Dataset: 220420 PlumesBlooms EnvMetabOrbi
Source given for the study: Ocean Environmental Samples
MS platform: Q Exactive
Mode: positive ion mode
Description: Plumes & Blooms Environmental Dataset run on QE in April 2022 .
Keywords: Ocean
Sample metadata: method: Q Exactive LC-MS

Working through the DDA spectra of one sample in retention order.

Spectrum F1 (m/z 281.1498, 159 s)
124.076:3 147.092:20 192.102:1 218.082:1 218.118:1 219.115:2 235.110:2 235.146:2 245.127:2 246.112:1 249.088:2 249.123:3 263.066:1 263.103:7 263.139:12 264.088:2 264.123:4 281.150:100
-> Ion formula C14H21N2O4+; adduct and structure open. Confidence 0.94.
Fragment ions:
124.076 C7H10NO+
147.092 C9H11N2+
192.102 C11H14NO2+ loss of C3H7NO2
218.082 C12H12NO3+ loss of C2H9NO
218.118 C13H16NO2+ loss of CH5NO2
263.139 C14H19N2O3+ loss of H2O
264.123 C14H18NO4+ loss of NH3
281.150 C14H21N2O4+ precursor

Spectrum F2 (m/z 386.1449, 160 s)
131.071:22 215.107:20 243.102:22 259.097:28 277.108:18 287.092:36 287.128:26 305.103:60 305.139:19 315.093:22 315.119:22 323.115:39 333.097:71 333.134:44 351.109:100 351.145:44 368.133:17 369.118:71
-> Ion formula C17H24NO9+; adduct and structure open. Confidence 1.00.
Fragment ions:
131.071 C6H11O3+
215.107 C14H15O2+
243.102 C15H15O3+
259.097 C15H15O4+
277.108 C15H17O5+
287.092 C16H15O5+ loss of CH9NO4
305.103 C16H17O6+ loss of CH7NO3
333.097 C17H17O7+ loss of 2 H2O + NH3
351.109 C17H19O8+ loss of H2O + NH3
368.133 C17H22NO8+ loss of H2O
369.118 C17H21O9+ loss of NH3

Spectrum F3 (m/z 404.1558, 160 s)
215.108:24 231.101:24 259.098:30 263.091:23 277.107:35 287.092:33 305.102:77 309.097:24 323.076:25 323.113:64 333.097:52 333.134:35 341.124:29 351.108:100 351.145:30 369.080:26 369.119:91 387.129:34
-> Ion C17H26NO10+, likely [M+NH4]+ of C17H22O10; structure open. Confidence 0.98.
Fragment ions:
215.108 C14H15O2+
231.101 C14H15O3+
259.098 C15H15O4+
263.091 C14H15O5+
277.107 C15H17O5+
287.092 C16H15O5+
305.102 C16H17O6+ loss of CH9NO4
309.097 C15H17O7+ loss of C2H9NO3
323.076 C15H15O8+ loss of C2H11NO2
323.113 C16H19O7+ loss of CH7NO3
333.097 C17H17O7+ loss of H9NO3
341.124 C16H21O8+ loss of CH5NO2
351.108 C17H19O8+ loss of 2 H2O + NH3
369.119 C17H21O9+ loss of H2O + NH3
387.129 C17H23O10+ loss of NH3

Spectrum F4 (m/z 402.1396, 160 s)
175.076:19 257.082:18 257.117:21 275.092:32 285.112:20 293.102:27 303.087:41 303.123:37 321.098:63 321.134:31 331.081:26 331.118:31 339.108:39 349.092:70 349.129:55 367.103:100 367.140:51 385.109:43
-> Ion C17H24NO10+, likely [M+NH4]+ of C17H20O10; structure open. Confidence 0.96.
Fragment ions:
175.076 C11H11O2+
257.082 C15H13O4+
257.117 C16H17O3+
275.092 C15H15O5+
293.102 C15H17O6+
303.087 C16H15O6+ loss of CH9NO4
321.098 C16H17O7+ loss of CH7NO3
331.081 C17H15O7+ loss of H9NO3
339.108 C16H19O8+ loss of CH5NO2
349.092 C17H17O8+ loss of 2 H2O + NH3
367.103 C17H19O9+ loss of H2O + NH3

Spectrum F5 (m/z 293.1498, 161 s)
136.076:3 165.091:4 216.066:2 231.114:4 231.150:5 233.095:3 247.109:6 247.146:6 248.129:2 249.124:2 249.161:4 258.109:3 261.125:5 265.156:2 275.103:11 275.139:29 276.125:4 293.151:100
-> Ion formula C15H21N2O4+; adduct and structure open. Confidence 1.00.
Fragment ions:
136.076 C8H10NO+
165.091 C10H13O2+
216.066 C12H10NO3+ loss of C3H11NO
231.150 C14H19N2O+ loss of CH2O3
248.129 C14H18NO3+ loss of CH3NO
249.124 C13H17N2O3+ loss of C2H4O
249.161 C14H21N2O2+ loss of CO2
261.125 C14H17N2O3+ loss of CH4O
265.156 C14H21N2O3+ loss of CO
275.139 C15H19N2O3+ loss of H2O
293.151 C15H21N2O4+ precursor

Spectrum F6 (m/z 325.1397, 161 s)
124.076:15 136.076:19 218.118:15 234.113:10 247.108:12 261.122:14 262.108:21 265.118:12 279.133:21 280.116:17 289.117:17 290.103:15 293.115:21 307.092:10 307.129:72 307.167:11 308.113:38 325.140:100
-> Ion formula C15H21N2O6+; adduct and structure open. Confidence 0.99.
Fragment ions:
124.076 C7H10NO+
136.076 C8H10NO+
218.118 C13H16NO2+
234.113 C13H16NO3+ loss of C2H5NO3
247.108 C13H15N2O3+ loss of C2H6O3
262.108 C14H16NO4+ loss of CH5NO2
265.118 C13H17N2O4+ loss of C2H4O2
290.103 C15H16NO5+ loss of H2O + NH3
293.115 C14H17N2O5+ loss of CH4O
307.129 C15H19N2O5+ loss of H2O
308.113 C15H18NO6+ loss of NH3
325.140 C15H21N2O6+ precursor

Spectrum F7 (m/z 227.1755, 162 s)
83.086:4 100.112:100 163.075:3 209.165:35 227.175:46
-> Ion formula C12H23N2O2+; adduct and structure open. Confidence 1.00.
Fragment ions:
83.086 C6H11+
100.112 C6H14N+
209.165 C12H21N2O+ loss of H2O
227.175 C12H23N2O2+ precursor

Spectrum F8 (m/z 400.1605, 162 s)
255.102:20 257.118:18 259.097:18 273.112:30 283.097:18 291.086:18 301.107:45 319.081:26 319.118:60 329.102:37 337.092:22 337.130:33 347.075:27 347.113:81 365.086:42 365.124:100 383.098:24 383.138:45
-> Ion C18H26NO9+, likely [M+NH4]+ of C18H22O9; structure open. Confidence 0.99.
Fragment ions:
255.102 C16H15O3+
257.118 C16H17O3+
259.097 C15H15O4+
273.112 C16H17O4+
283.097 C17H15O4+
291.086 C15H15O6+
301.107 C17H17O5+ loss of CH9NO4
319.081 C16H15O7+ loss of C2H11NO2
319.118 C17H19O6+ loss of CH7NO3
329.102 C18H17O6+ loss of H9NO3
337.092 C16H17O8+ loss of C2H9NO
347.113 C18H19O7+ loss of 2 H2O + NH3
365.124 C18H21O8+ loss of H2O + NH3

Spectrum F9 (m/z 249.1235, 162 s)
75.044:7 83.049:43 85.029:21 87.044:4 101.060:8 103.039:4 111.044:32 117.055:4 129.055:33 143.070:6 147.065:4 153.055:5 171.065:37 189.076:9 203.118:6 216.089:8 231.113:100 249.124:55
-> Ion formula C13H17N2O3+; adduct and structure open. Confidence 0.98.
Fragment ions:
75.044 C3H7O2+
83.049 C5H7O+
85.029 C4H5O2+
87.044 C4H7O2+
101.060 C5H9O2+
111.044 C6H7O2+
129.055 C6H9O3+
143.070 C7H11O3+
153.055 C8H9O3+ loss of C5H8N2
203.118 C12H15N2O+ loss of CH2O2
231.113 C13H15N2O2+ loss of H2O
249.124 C13H17N2O3+ precursor

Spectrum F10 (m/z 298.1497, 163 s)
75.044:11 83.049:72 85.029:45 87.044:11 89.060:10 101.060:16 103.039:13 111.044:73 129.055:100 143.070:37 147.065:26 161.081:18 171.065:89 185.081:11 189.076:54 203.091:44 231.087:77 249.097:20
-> Ion C11H24NO8+, likely [M+NH4]+ of C11H20O8; structure open. Confidence 1.00.
Fragment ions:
75.044 C3H7O2+
83.049 C5H7O+
85.029 C4H5O2+
87.044 C4H7O2+
89.060 C4H9O2+
101.060 C5H9O2+
103.039 C4H7O3+
111.044 C6H7O2+
129.055 C6H9O3+
143.070 C7H11O3+
147.065 C6H11O4+
161.081 C7H13O4+
171.065 C8H11O4+
185.081 C9H13O4+
189.076 C8H13O5+
203.091 C9H15O5+ loss of C2H9NO3
231.087 C10H15O6+ loss of CH9NO2
249.097 C10H17O7+ loss of CH7NO

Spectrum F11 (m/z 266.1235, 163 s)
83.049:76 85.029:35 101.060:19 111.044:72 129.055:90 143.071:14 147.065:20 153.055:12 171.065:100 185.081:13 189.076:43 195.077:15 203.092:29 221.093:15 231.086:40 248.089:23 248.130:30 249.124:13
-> Ion C10H20NO7+, likely [M+NH4]+ of C10H16O7; structure open. Confidence 1.00.
Fragment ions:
83.049 C5H7O+
85.029 C4H5O2+
101.060 C5H9O2+
111.044 C6H7O2+
129.055 C6H9O3+
143.071 C7H11O3+
147.065 C6H11O4+
153.055 C8H9O3+
171.065 C8H11O4+ loss of C2H9NO3
185.081 C9H13O4+ loss of CH7NO3
189.076 C8H13O5+ loss of C2H7NO2
203.092 C9H15O5+ loss of CH5NO2
231.086 C10H15O6+ loss of H2O + NH3

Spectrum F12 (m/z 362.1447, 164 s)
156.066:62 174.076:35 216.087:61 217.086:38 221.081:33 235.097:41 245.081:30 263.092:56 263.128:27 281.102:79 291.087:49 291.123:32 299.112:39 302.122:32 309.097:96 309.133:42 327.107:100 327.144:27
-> Ion formula C15H24NO9+; adduct and structure open. Confidence 0.99.
Fragment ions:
156.066 C7H10NO3+
174.076 C7H12NO4+
216.087 C9H14NO5+
217.086 C13H13O3+
221.081 C12H13O4+
235.097 C13H15O4+
245.081 C14H13O4+
263.092 C14H15O5+ loss of CH9NO4
281.102 C14H17O6+ loss of CH7NO3
291.087 C15H15O6+ loss of H9NO3
299.112 C14H19O7+ loss of CH5NO2
309.097 C15H17O7+ loss of 2 H2O + NH3
327.107 C15H19O8+ loss of H2O + NH3
